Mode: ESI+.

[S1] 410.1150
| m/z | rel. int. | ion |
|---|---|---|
| 57.0694 | 61 | C4H9+ |
| 69.0692 | 43 | C5H9+ |
| 97.1003 | 40 | C7H13+ |
| 121.0308 | 999 | C4H9O2S+ |
| 138.0574 | 86 |  |
| 143.0262 | 79 | C5H7N2OS+ |
| 163.9778 | 36 |  |
| 168.0212 | 64 | C6H6N3OS+ |
| 195.9338 | 31 |  |
| 214.0285 | 51 |  |
| 232.0372 | 68 |  |
| 297.9865 | 37 |  |
| 306.0563 | 218 | C18H12NO2S+ |
| 334.0504 | 77 | C19H12NO3S+ (C2H8N2O lost) |
| 351.0776 | 894 | C19H15N2O3S+ (C2H5NO lost) |
| 352.0636 | 66 |  |
ID: C21H20N3O4S+ fits the precursor and fragments; [M+H]+ of C21H19N3O4S. Structure not assigned. tR 4.2 min.

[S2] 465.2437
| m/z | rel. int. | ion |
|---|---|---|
| 84.0803 | 397 | C5H10N+ |
| 120.0802 | 999 | C8H10N+ |
| 127.0496 | 154 | C5H7N2O2+ |
| 129.1016 | 468 | C6H13N2O+ |
| 130.0856 | 354 | C6H12NO2+ |
| 144.0761 | 234 | C5H10N3O2+ |
| 147.1121 | 555 | C6H15N2O2+ |
| 172.0709 | 561 | C6H10N3O3+ |
| 177.1015 | 138 | C10H13N2O+ |
| 260.1020 | 93 |  |
| 274.1177 | 79 |  |
| 294.1801 | 224 | C17H26O4+• |
| 302.1125 | 70 |  |
| 319.1389 | 242 | C17H21NO5+• |
| 351.2016 | 205 |  |
| 430.2068 | 61 |  |
| 448.2172 | 255 | C21H30N5O6+ (NH3 lost) |
| 465.2435 | 691 | precursor |
ID: C21H33N6O6+; most likely C21H32N6O6 as [M+H]+. No structure assigned. tR 4.4 min.
Candidates for C21H32N6O6 [M+H]+, with the chance of each: NCCCCC(NC(=O)C(Cc1ccccc1)NC(=O)CNC(=O)C(N)CC(N)=O)C(=O)O (in silico) 0.21; not listed 0.79

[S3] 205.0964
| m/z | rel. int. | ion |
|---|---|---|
| 56.9643 | 236 |  |
| 79.0535 | 93 | C6H7+ |
| 84.9590 | 403 |  |
| 91.0536 | 99 | C7H7+ |
| 93.0692 | 100 | C7H9+ |
| 98.9744 | 203 |  |
| 107.0483 | 105 | C7H7O+ (C4H6N2O lost) |
| 110.9745 | 94 |  |
| 116.9848 | 106 |  |
| 117.0694 | 91 | C9H9+ (C2H4N2O2 lost) |
| 128.9849 | 108 |  |
| 158.9957 | 125 |  |
| 159.0909 | 205 | C10H11N2+ (CH2O2 lost) |
| 163.0741 | 75 | C10H11O2+ (CH2N2 lost) |
| 177.0064 | 90 |  |
| 177.1012 | 649 | C10H13N2O+ (CO lost) |
| 190.0727 | 720 | C10H10N2O2+• |
| 205.0960 | 999 | precursor |
ID: C11H13N2O2+; most likely C11H12N2O2 as [M+H]+. No structure assigned. tR 5.1 min.

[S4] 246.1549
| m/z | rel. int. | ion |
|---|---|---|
| 56.9643 | 131 |  |
| 57.0695 | 102 | C4H9+ |
| 60.0551 | 152 |  |
| 70.0645 | 257 | C4H8N+ |
| 84.0800 | 312 | C5H10N+ |
| 84.9589 | 196 |  |
| 85.0640 | 158 | C5H9O+ |
| 106.0854 | 541 | C4H12NO2+ |
| 112.0864 | 62 | C5H10N3+ |
| 114.0651 | 69 | C4H8N3O+ |
| 116.0697 | 125 | C5H10NO2+ |
| 146.1165 | 999 | C7H16NO2+ |
| 158.0918 | 112 | C6H12N3O2+ (C3H8N2O lost) |
| 169.9323 | 91 |  |
| 175.1178 | 261 | C6H15N4O2+ (C3H5NO lost) |
| 200.1278 | 86 |  |
| 228.1218 | 162 |  |
| 246.1553 | 165 | precursor |
ID: C9H20N5O3+; most likely C9H19N5O3 as [M+H]+. No structure assigned. tR 4.5 min.
Candidates for C9H19N5O3 [M+H]+, with the chance of each: alanylarginine, CC(N)C(=O)NC(CCCN=C(N)N)C(=O)O 0.10; Arginylalanine, CC(NC(=O)C(N)CCCNC(=N)N)C(=O)O 0.03; not listed 0.87

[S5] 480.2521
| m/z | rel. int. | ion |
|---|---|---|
| 194.0893 | 47 |  |
| 224.0992 | 303 | C8H15N3NaO3+ |
| 236.1097 | 58 | C8H15N5NaO2+ |
| 237.1202 | 46 |  |
| 249.0950 | 40 |  |
| 266.1211 | 502 | C9H17N5NaO3+ |
| 267.1050 | 49 | C9H16N4NaO4+ |
| 276.1399 | 28 |  |
| 284.1311 | 56 | C9H19N5NaO4+ |
| 339.1534 | 33 |  |
| 364.1571 | 91 | C14H23N5NaO5+ |
| 364.2176 | 31 | C17H31N3NaO4+ |
| 381.1839 | 160 |  |
| 408.2080 | 182 |  |
| 438.2250 | 105 |  |
| 450.2373 | 59 |  |
| 463.2251 | 114 | C19H32N6NaO6+ (NH3 lost) |
| 480.2516 | 999 | precursor |
ID: C19H35N7NaO6+; most likely C19H35N7O6 as [M+Na]+. No structure assigned. Class: Polypeptides. tR 4.3 min.
Candidates for C19H35N7O6 [M+Na]+, with the chance of each: CC(C)C(NC(=O)C1CCCN1C(=O)C(CCCNC(=N)N)NC(=O)C(N)CO)C(=O)O (in silico) 0.18; not listed 0.82

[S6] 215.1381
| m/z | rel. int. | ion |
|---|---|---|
| 70.0645 | 999 | C4H8N+ |
| 71.0678 | 432 |  |
| 84.0801 | 118 | C5H10N+ |
| 84.9590 | 43 |  |
| 110.0228 | 80 | C5H4NO2+ |
| 112.0860 | 78 |  |
| 120.0799 | 64 | C8H10N+ (C2H9NO3 lost) |
| 198.1111 | 35 |  |
ID: The ion is C10H19N2O3+. Class: Carboxylic acids and derivatives. Possibly formed in the source. tR 4.4 min.

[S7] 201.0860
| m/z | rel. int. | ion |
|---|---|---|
| 56.0491 | 51 | C3H6N+ |
| 56.9643 | 113 |  |
| 81.0692 | 40 | C6H9+ |
| 84.0436 | 999 | C4H6NO+ |
| 84.9589 | 60 |  |
| 90.0542 | 312 | C3H8NO2+ |
| 111.0544 | 86 | C5H7N2O+ (C3H6O3 lost) |
| 119.0847 | 32 |  |
| 131.0842 | 42 |  |
| 145.1003 | 33 |  |
| 155.0440 | 136 | C6H7N2O3+ (C2H6O lost) |
| 155.0809 | 55 | C7H11N2O2+ (CH2O2 lost) |
| 168.9241 | 31 |  |
ID: The ion is C8H13N2O4+. Class: Carboxylic acids and derivatives. tR 3.6 min.
Candidates, with the chance of each: r-glutamyl alanine, CC(NC(=O)C(N)CCC(=O)O)C(=O)O as [M+H-H2O]+ 0.24; 2-[[(2S)-5-oxopyrrolidine-2-carbonyl]amino]propanoic acid, CC(NC(=O)C1CCC(=O)N1)C(=O)O as [M+H]+ 0.03; not listed 0.73

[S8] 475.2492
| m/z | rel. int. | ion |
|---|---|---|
| 60.0439 | 388 | C2H6NO+ |
| 86.0958 | 230 | C5H12N+ |
| 105.0651 | 596 | C3H9N2O2+ |
| 107.9663 | 48 |  |
| 130.0489 | 181 | C5H8NO3+ |
| 147.0755 | 685 | C5H11N2O3+ |
| 164.0333 | 55 | C8H6NO3+ |
| 181.0598 | 210 | C8H9N2O3+ |
| 188.1018 | 56 | C7H14N3O3+ |
| 199.0701 | 139 |  |
| 216.0968 | 999 | C8H14N3O4+ |
| 222.9908 | 46 |  |
| 241.0010 | 65 |  |
| 243.1328 | 84 |  |
| 260.1592 | 671 | C11H22N3O4+ |
| 284.1584 | 49 | C13H22N3O4+ |
| 329.1806 | 127 |  |
| 353.1255 | 69 |  |
ID: C19H35N6O8+; most likely C19H34N6O8 as [M+H]+. No structure assigned. tR 4.9 min.
Candidates for C19H34N6O8 [M+H]+, with the chance of each: CC(C)CC(NC(=O)C(CCC(N)=O)NC(=O)C(N)CO)C(=O)NC(CCC(N)=O)C(=O)O (in silico) 0.15; CCC(C)C(NC(=O)C(CCC(N)=O)NC(=O)C(N)CO)C(=O)NC(CCC(N)=O)C(=O)O (in silico) 0.06; not listed 0.79

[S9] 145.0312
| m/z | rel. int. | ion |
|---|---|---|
| 53.0381 | 383 | C4H5+ (C2H4O2S lost) |
| 55.0174 | 268 | C3H3O+ (C3H6OS lost) |
| 56.9643 | 230 |  |
| 57.0330 | 192 | C3H5O+ (C3H4OS lost) |
| 69.0329 | 84 | C4H5O+ (C2H4OS lost) |
| 71.0121 | 91 | C3H3O2+ (C3H6S lost) |
| 71.0485 | 545 | C4H7O+ (C2H2OS lost) |
| 73.0100 | 204 | C3H5S+ (C3H4O2 lost) |
| 81.0328 | 163 | C5H5O+ (CH4OS lost) |
| 83.0120 | 351 | C4H3O2+ (C2H6S lost) |
| 84.9589 | 433 |  |
| 85.0276 | 144 | C4H5O2+ (C2H4S lost) |
| 99.0432 | 999 | C5H7O2+ (CH2S lost) |
| 101.0225 | 91 |  |
| 102.9694 | 51 |  |
| 117.0689 | 65 |  |
| 127.0380 | 164 |  |
| 130.9809 | 136 |  |
ID: The ion is C6H9O2S+. This ion alone may not settle the call. tR 3.3 min.

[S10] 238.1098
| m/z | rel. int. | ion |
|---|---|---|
| 55.0539 | 64 | C4H7+ |
| 56.9643 | 48 |  |
| 70.0645 | 47 | C4H8N+ |
| 70.0731 | 39 |  |
| 71.0724 | 68 |  |
| 73.0461 | 65 |  |
| 81.0697 | 31 |  |
| 84.0801 | 75 | C5H10N+ |
| 84.9591 | 63 |  |
| 91.0567 | 58 | C4H11S+ |
| 98.0956 | 153 | C6H12N+ |
| 166.9451 | 38 |  |
| 180.9606 | 77 |  |
| 192.1043 | 999 | C8H18NO2S+ (CH2O2 lost) |
| 208.9547 | 68 |  |
| 224.0635 | 233 |  |
| 226.9660 | 44 |  |
| 238.1061 | 53 | precursor |
ID: C9H20NO4S+; most likely C9H19NO4S as [M+H]+. No structure assigned. Class: Carboxylic acids and derivatives. tR 3.9 min.
Candidates for C9H19NO4S [M+H]+, with the chance of each: 2-(2-ethylsulfonylethylamino)-3-methylbutanoic acid, CCS(=O)(=O)CCNC(C(=O)O)C(C)C 0.18; not listed 0.82

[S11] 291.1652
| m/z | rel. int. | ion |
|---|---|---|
| 60.0439 | 164 | C2H6NO+ |
| 69.0441 | 162 | C3H5N2+ |
| 84.0800 | 999 | C5H10N+ |
| 99.0545 | 219 | C4H7N2O+ |
| 101.1066 | 73 | C5H13N2+ |
| 117.0650 | 191 | C4H9N2O2+ |
| 129.1013 | 508 | C6H13N2O+ |
| 130.0853 | 529 | C6H12NO2+ |
| 145.0598 | 82 | C5H9N2O3+ |
| 147.1118 | 416 | C6H15N2O2+ |
| 158.9267 | 41 |  |
| 198.1226 | 34 |  |
| 204.9319 | 67 |  |
| 216.1329 | 67 | C9H18N3O3+ (C2H5NO2 lost) |
| 222.9429 | 34 |  |
| 234.1435 | 148 | C9H20N3O4+ (C2H3NO lost) |
| 273.1533 | 42 | C11H21N4O4+ (H2O lost) |
| 291.1646 | 226 | precursor |
ID: The ion is C11H23N4O5+. tR 3.7 min.

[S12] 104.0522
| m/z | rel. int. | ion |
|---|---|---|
| 56.0490 | 257 | C3H6N+ (CH4S lost) |
| 56.9643 | 125 |  |
| 58.0646 | 999 | C3H8N+ (CH2S lost) |
| 60.0803 | 154 | C3H10N+ (CS lost) |
| 61.0101 | 821 | C2H5S+ (C2H5N lost) |
| 78.0456 | 30 |  |
| 85.9623 | 79 |  |
| 95.0483 | 36 |  |
| 104.0486 | 56 |  |
ID: C4H10NS+; most likely C4H9NS as [M+H]+. No structure assigned. tR 2.9 min.
Candidates for C4H9NS [M+H]+, with the chance of each: CSCCC=N (in silico) 0.15; 1-(methylsulfanylmethyl)aziridine, CSCN1CC1 0.08; N-(methylsulfanylmethyl)ethenamine, C=CNCSC 0.07; not listed 0.70

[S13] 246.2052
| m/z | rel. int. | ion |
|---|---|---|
| 56.9642 | 46 |  |
| 57.0693 | 83 | C4H9+ |
| 60.0550 | 71 |  |
| 70.0644 | 190 | C4H8N+ |
| 81.0690 | 49 | C6H9+ |
| 84.0799 | 157 | C5H10N+ |
| 84.9588 | 56 |  |
| 85.0639 | 141 | C5H9O+ |
| 98.9744 | 52 |  |
| 106.0853 | 519 | C4H12NO2+ |
| 114.0650 | 56 |  |
| 116.0696 | 101 | C5H10NO2+ |
| 123.1159 | 53 | C9H15+ |
| 146.1164 | 999 | C7H16NO2+ |
| 158.0913 | 102 |  |
| 158.9949 | 41 |  |
| 175.1178 | 204 |  |
| 246.2050 | 724 | precursor |
ID: C13H28NO3+; most likely C13H27NO3 as [M+H]+. No structure assigned. tR 4.5 min.
Candidates for C13H27NO3 [M+H]+, with the chance of each: CC(C)(O)CON1C(C)(C)CC(O)CC1(C)C 0.13; CC1(C)CC(O)CC(C)(C)N1CCOCCO (in silico) 0.12; CC1(C)CC(O)CC(C)(C)N1C(C)(O)CCO 0.04; not listed 0.71

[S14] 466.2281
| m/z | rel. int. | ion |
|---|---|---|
| 84.0800 | 299 | C5H10N+ |
| 120.0798 | 999 | C8H10N+ |
| 129.1013 | 384 | C6H13N2O+ |
| 130.0853 | 328 | C6H12NO2+ |
| 145.0597 | 56 | C5H9N2O3+ |
| 147.1118 | 490 | C6H15N2O2+ |
| 173.0546 | 55 | C6H9N2O4+ |
| 177.1011 | 65 | C10H13N2O+ |
| 294.1801 | 118 | C17H26O4+• |
| 351.2017 | 170 |  |
| 448.2179 | 47 |  |
| 449.2016 | 79 |  |
| 466.2280 | 367 | precursor |
ID: C21H32N5O7+; most likely C21H31N5O7 as [M+H]+. No structure assigned. tR 5.2 min.
Candidates for C21H31N5O7 [M+H]+, with the chance of each: NCCCCC(NC(=O)C(Cc1ccccc1)NC(=O)CNC(=O)C(N)CC(=O)O)C(=O)O (in silico) 0.22; not listed 0.78

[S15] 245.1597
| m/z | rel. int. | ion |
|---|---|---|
| 70.0645 | 836 | C4H8N+ |
| 71.0484 | 205 | C4H7O+ |
| 71.0598 | 729 | C3H7N2+ |
| 81.0693 | 174 | C6H9+ |
| 84.9590 | 167 |  |
| 105.0690 | 219 | C8H9+ |
| 112.0747 | 235 | C6H10NO+ |
| 114.0904 | 201 | C6H12NO+ |
| 115.0856 | 601 | C5H11N2O+ |
| 116.0697 | 520 | C5H10NO2+ |
| 119.0845 | 183 |  |
| 133.0996 | 188 |  |
| 157.0960 | 355 | C7H13N2O2+ (C3H8N2O lost) |
| 158.0801 | 999 | C7H12NO3+ (C3H9N3 lost) |
| 172.1066 | 189 | C7H14N3O2+ (C3H7NO lost) |
| 175.1069 | 252 | C7H15N2O3+ (C3H6N2 lost) |
| 203.1489 | 168 | C8H19N4O2+ (C2H2O lost) |
| 245.1591 | 624 | precursor |
ID: C10H21N4O3+; most likely C10H20N4O3 as [M+H]+. No structure assigned. tR 3.8 min.
Candidates for C10H20N4O3 [M+H]+, with the chance of each: CN=C(NC)NCCCC(NC(C)=O)C(=O)O (in silico) 0.21; not listed 0.79

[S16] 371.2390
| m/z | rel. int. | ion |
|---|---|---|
| 60.0553 | 80 |  |
| 70.0647 | 999 | C4H8N+ |
| 73.0464 | 115 |  |
| 91.0568 | 161 |  |
| 98.0595 | 69 | C5H8NO+ |
| 112.0863 | 356 | C5H10N3+ |
| 157.1077 | 258 | C6H13N4O+ |
| 195.1120 | 100 | C10H15N2O2+ |
| 215.1382 | 476 | C10H19N2O3+ |
| 237.1337 | 83 | C11H17N4O2+ |
| 254.1603 | 219 | C13H22N2O3+• |
| 255.1443 | 104 | C13H21NO4+• |
| 272.1707 | 199 |  |
| 285.0085 | 109 |  |
| 312.1906 | 91 |  |
| 353.2282 | 93 |  |
| 354.2125 | 169 |  |
| 371.2388 | 749 | precursor |
ID: C16H31N6O4+; most likely C16H30N6O4 as [M+H]+. No structure assigned. Class: Carboxylic acids and derivatives. tR 4.3 min.
Candidates for C16H30N6O4 [M+H]+, with the chance of each: Arg-Pro-Val, CC(C)C(NC(=O)C1CCCN1C(=O)C(N)CCCN=C(N)N)C(=O)O 0.47; not listed 0.53

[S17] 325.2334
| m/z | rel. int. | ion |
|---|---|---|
| 55.0537 | 58 | C4H7+ |
| 57.0695 | 87 | C4H9+ |
| 70.0645 | 999 | C4H8N+ |
| 93.0359 | 105 |  |
| 98.0594 | 101 | C5H8NO+ |
| 100.0751 | 59 | C5H10NO+ |
| 112.0860 | 354 | C5H10N3+ |
| 154.0852 | 131 | C8H12NO2+ |
| 157.1073 | 162 | C6H13N4O+ |
| 169.1327 | 408 | C9H17N2O+ |
| 172.0953 | 63 |  |
| 195.1118 | 58 | C10H15N2O2+ |
| 197.1262 | 59 | C10H17N2O2+ |
| 237.1333 | 91 | C11H17N4O2+ (C4H12N2 lost) |
| 248.1740 | 78 | C14H22N3O+ (CH7N3O lost) |
| 307.2219 | 113 | C15H27N6O+ (H2O lost) |
| 308.2075 | 90 |  |
| 325.2331 | 502 | precursor |
ID: C15H29N6O2+; most likely C15H28N6O2 as [M+H]+. No structure assigned. tR 4.4 min.
Candidates for C15H28N6O2 [M+H]+, with the chance of each: NC(N)=NCCCC(N)C(=O)N1CCCC1C(=O)N1CCCC1 (in silico) 0.14; not listed 0.86

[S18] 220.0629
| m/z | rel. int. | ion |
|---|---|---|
| 55.0174 | 168 | C3H3O+ |
| 55.0538 | 105 | C4H7+ |
| 56.0490 | 304 | C3H6N+ |
| 56.9644 | 127 |  |
| 58.9945 | 296 | C2H3S+ |
| 70.0644 | 240 | C4H8N+ |
| 84.9589 | 169 |  |
| 85.0097 | 246 | C4H5S+ |
| 86.9891 | 209 | C3H3OS+ |
| 98.0591 | 510 | C5H8NO+ |
| 101.0050 | 135 | C4H5OS+ |
| 112.0207 | 162 | C5H6NS+ |
| 113.0046 | 151 | C5H5OS+ |
| 131.0150 | 450 | C5H7O2S+ (C3H7NO2 lost) |
| 156.0465 | 999 | C7H10NOS+ (CH2O2 + H2O lost) |
| 174.0571 | 98 | C7H12NO2S+ (CH2O2 lost) |
| 203.0361 | 175 | C8H11O4S+ (NH3 lost) |
| 204.1443 | 130 |  |
ID: C8H14NO4S+; most likely C8H13NO4S as [M+H]+. No structure assigned. tR 4.5 min.
Candidates for C8H13NO4S [M+H]+, with the chance of each: O=C(O)CCCC1NC(C(=O)O)CS1 (in silico) 0.13; not listed 0.87

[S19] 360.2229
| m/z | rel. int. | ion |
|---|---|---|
| 72.0804 | 730 | C4H10N+ |
| 84.0803 | 399 | C5H10N+ |
| 87.0549 | 63 | C3H7N2O+ |
| 88.0388 | 36 |  |
| 91.0569 | 39 |  |
| 127.0860 | 245 | C6H11N2O+ |
| 129.1017 | 346 | C6H13N2O+ |
| 130.0856 | 390 | C6H12NO2+ |
| 141.1017 | 285 | C7H13N2O+ |
| 147.1122 | 645 | C6H15N2O2+ |
| 169.0965 | 270 | C8H13N2O2+ |
| 186.1230 | 999 | C8H16N3O2+ |
| 214.1178 | 137 | C9H16N3O3+ |
| 238.1541 | 35 |  |
| 246.1804 | 141 |  |
| 256.1647 | 94 |  |
| 343.1966 | 166 |  |
| 360.2229 | 333 | precursor |
ID: The ion is C15H30N5O5+. Class: Polypeptides. Possibly formed in the source. tR 5.5 min.

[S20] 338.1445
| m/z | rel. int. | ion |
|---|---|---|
| 84.0440 | 90 | C4H6NO+ |
| 110.0707 | 777 | C5H8N3+ |
| 166.0605 | 94 | C7H8N3O2+ |
| 176.0812 | 521 | C9H10N3O+ |
| 204.0761 | 117 | C10H10N3O2+ |
| 221.1025 | 999 | C10H13N4O2+ |
| 227.1131 | 75 |  |
| 249.0974 | 590 |  |
| 267.1079 | 43 |  |
| 338.1448 | 142 | precursor |
ID: The ion is C14H20N5O5+. tR 3.5 min.
Candidates, with the chance of each: CC(NC(=O)C(Cc1cnc[nH]1)NC(=O)C1CCC(=O)N1)C(=O)O as [M+H]+ 0.30; CC(NC(=O)C(Cc1cnc[nH]1)NC(=O)C(N)CCC(=O)O)C(=O)O as [M+H-H2O]+ 0.15; not listed 0.55

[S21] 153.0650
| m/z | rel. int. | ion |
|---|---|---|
| 56.9643 | 70 |  |
| 58.0283 | 40 | C2H4NO+ (C5H5NO lost) |
| 70.0645 | 999 | C4H8N+ (C3HNO2 lost) |
| 81.0691 | 34 |  |
| 82.0644 | 358 | C5H8N+ (C2HNO2 lost) |
| 85.0390 | 54 | C3H5N2O+ (C4H4O lost) |
| 99.0909 | 123 |  |
| 127.0858 | 275 |  |
ID: The ion is C7H9N2O2+. tR 4.2 min.

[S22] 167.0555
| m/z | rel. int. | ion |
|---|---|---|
| 55.0286 | 82 | C2H3N2+ |
| 56.9643 | 60 |  |
| 67.0285 | 31 |  |
| 69.0442 | 70 | C3H5N2+ (C3H2N2O2 lost) |
| 79.0535 | 62 |  |
| 84.9590 | 526 |  |
| 96.0548 | 68 | C4H6N3+ (C2HNO2 lost) |
| 102.9695 | 67 |  |
| 124.0496 | 999 | C5H6N3O+ (HNCO lost) |
| 142.0602 | 218 |  |
| 150.0288 | 134 | C6H4N3O2+ (NH3 lost) |
| 167.0553 | 819 | precursor |
ID: C6H7N4O2+; most likely C6H6N4O2 as [M+H]+. No structure assigned. tR 4.6 min.
Candidates for C6H6N4O2 [M+H]+, with the chance of each: 7-methylxanthine, Cn1cnc2nc(O)nc(O)c21 0.26; 8-Methylxanthine, Cc1nc2[nH]c(=O)[nH]c(=O)c2[nH]1 0.09; 9-Methylxanthine, Cn1cnc2c(=O)[nH]c(=O)[nH]c21 0.05; 5-amino-3-methylimidazo[4,5-d][1,3]oxazin-7-one, Cn1cnc2c(=O)oc(N)nc21 0.03; not listed 0.57

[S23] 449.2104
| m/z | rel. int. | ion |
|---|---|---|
| 73.0463 | 40 |  |
| 91.0568 | 44 |  |
| 128.0306 | 57 | C3H7NNaO3+ |
| 188.0424 | 67 |  |
| 217.0686 | 78 |  |
| 219.0839 | 105 |  |
| 230.0522 | 123 | C9H9N3NaO3+ |
| 235.0789 | 41 | C8H12N4NaO3+ |
| 247.0789 | 512 | C9H12N4NaO3+ |
| 249.0956 | 38 |  |
| 265.0895 | 240 | C9H14N4NaO4+ |
| 290.1214 | 86 |  |
| 306.1161 | 150 | C13H19N2NaO5+• |
| 318.1144 | 38 |  |
| 336.1262 | 999 | C12H19N5NaO5+ |
| 363.0236 | 41 |  |
| 419.1992 | 48 | C17H28N6NaO5+ (CH2O lost) |
| 449.2097 | 939 | precursor |
ID: C18H30N6NaO6+; most likely C18H30N6O6 as [M+Na]+. No structure assigned. Class: Polypeptides. This ion alone may not settle the call. tR 5.0 min.

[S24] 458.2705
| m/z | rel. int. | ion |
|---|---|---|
| 60.0437 | 85 | C2H6NO+ |
| 60.0549 | 30 |  |
| 70.0643 | 391 | C4H8N+ |
| 112.0858 | 48 | C5H10N3+ |
| 115.0854 | 83 | C5H11N2O+ |
| 138.0649 | 76 | C6H8N3O+ |
| 185.0908 | 119 | C8H13N2O3+ |
| 209.1020 | 148 | C9H13N4O2+ |
| 215.1376 | 682 | C10H19N2O3+ |
| 227.1125 | 982 | C9H15N4O3+ |
| 244.1390 | 417 | C9H18N5O3+ |
| 262.1499 | 48 |  |
| 354.2128 | 31 |  |
| 359.2028 | 211 |  |
| 458.2711 | 999 | precursor |
ID: C19H36N7O6+; most likely C19H35N7O6 as [M+H]+. No structure assigned. Class: Polypeptides. tR 4.3 min.
Candidates for C19H35N7O6 [M+H]+, with the chance of each: CC(C)C(NC(=O)C1CCCN1C(=O)C(CCCNC(=N)N)NC(=O)C(N)CO)C(=O)O (in silico) 0.20; not listed 0.80

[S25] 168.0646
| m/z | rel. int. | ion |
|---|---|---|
| 53.0381 | 31 |  |
| 55.9339 | 76 |  |
| 56.9643 | 39 |  |
| 59.9400 | 38 |  |
| 80.0488 | 45 | C5H6N+ (C3H4O3 lost) |
| 84.9590 | 143 |  |
| 85.9624 | 33 |  |
| 91.9546 | 30 |  |
| 92.0487 | 193 | C6H6N+ (C2H4O3 lost) |
| 94.0644 | 37 |  |
| 108.0435 | 86 | C6H6NO+ (C2H4O2 lost) |
| 122.0592 | 48 | C7H8NO+ (CH2O2 lost) |
| 136.0387 | 63 | C7H6NO2+ (CH4O lost) |
| 140.0811 | 88 |  |
| 150.0541 | 33 |  |
| 154.0491 | 999 | C7H8NO3+ (CH2 lost) |
| 168.0642 | 100 | precursor |
ID: C8H10NO3+; most likely C8H9NO3 as [M+H]+. No structure assigned. tR 4.0 min.

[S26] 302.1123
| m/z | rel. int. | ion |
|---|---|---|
| 60.0802 | 63 | C3H10N+ |
| 70.0280 | 63 | C3H4NO+ |
| 71.0486 | 66 | C4H7O+ |
| 84.9590 | 72 |  |
| 85.0275 | 329 | C4H5O2+ |
| 87.0548 | 86 | C3H7N2O+ |
| 113.0587 | 156 | C6H9O2+ |
| 130.0639 | 202 | C9H8N+ |
| 144.0795 | 116 | C10H10N+ |
| 170.0587 | 999 | C11H8NO+ |
| 181.7971 | 60 |  |
| 187.0848 | 126 | C11H11N2O+ |
| 197.0782 | 63 |  |
| 197.1944 | 51 |  |
| 217.0225 | 65 |  |
| 285.0865 | 68 |  |
| 286.0281 | 63 |  |
ID: Ion formula probably C15H16N3O4+. tR 5.2 min.

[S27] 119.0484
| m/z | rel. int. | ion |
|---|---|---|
| 65.0381 | 359 | C5H5+ (C3H2O lost) |
| 91.0535 | 999 | C7H7+ (CO lost) |
| 119.0484 | 173 | precursor |
ID: The ion is C8H7O+. Possibly formed in the source. tR 3.0 min.

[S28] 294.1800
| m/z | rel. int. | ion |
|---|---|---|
| 56.9644 | 36 |  |
| 84.0800 | 766 | C5H10N+ |
| 84.9592 | 45 |  |
| 100.0807 | 31 |  |
| 101.1069 | 58 | C5H13N2+ |
| 120.0799 | 999 | C8H10N+ |
| 129.1013 | 398 | C6H13N2O+ |
| 130.0853 | 467 | C6H12NO2+ |
| 147.1118 | 460 | C6H15N2O2+ |
| 294.1798 | 100 | precursor |
ID: The ion is C15H24N3O3+. tR 5.2 min.

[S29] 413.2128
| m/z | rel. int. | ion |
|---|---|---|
| 110.0704 | 355 | C5H8N3+ |
| 152.0806 | 83 | C7H10N3O+ |
| 166.0603 | 140 | C7H8N3O2+ |
| 167.0917 | 147 | C7H11N4O+ |
| 171.0044 | 130 |  |
| 175.1185 | 115 | C6H15N4O2+ |
| 179.0923 | 96 |  |
| 189.0149 | 224 |  |
| 195.0867 | 106 | C8H11N4O2+ |
| 197.1025 | 223 | C8H13N4O2+ |
| 208.0708 | 195 | C9H10N3O3+ |
| 223.1548 | 64 |  |
| 225.0975 | 999 | C11H15NO4+• |
| 225.1218 | 60 | C11H17N2O3+ |
| 239.1132 | 70 |  |
| 301.1404 | 607 | C16H19N3O3+• |
| 338.1822 | 186 |  |
| 369.2023 | 61 |  |
ID: C17H29N6O6+; most likely C17H28N6O6 as [M+H]+. No structure assigned. tR 4.1 min.
Candidates for C17H28N6O6 [M+H]+, with the chance of each: CC(C)CC(NC(=O)C(Cc1cnc[nH]1)NC(=O)C(N)CO)C(=O)NCC(=O)O (in silico) 0.06; CCC(C)C(NC(=O)C(Cc1cnc[nH]1)NC(=O)C(N)CO)C(=O)NCC(=O)O (in silico) 0.05; not listed 0.89

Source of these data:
Organism: Homo sapiens
Mass spectrometer: Orbitrap Fusion Lumos
Run details: group: suite 3 material A; method: C18 HSS T3, positive mode; material: plasma (NIST RM 8231 suite); extract: cold ethanol protein precipitation
Study: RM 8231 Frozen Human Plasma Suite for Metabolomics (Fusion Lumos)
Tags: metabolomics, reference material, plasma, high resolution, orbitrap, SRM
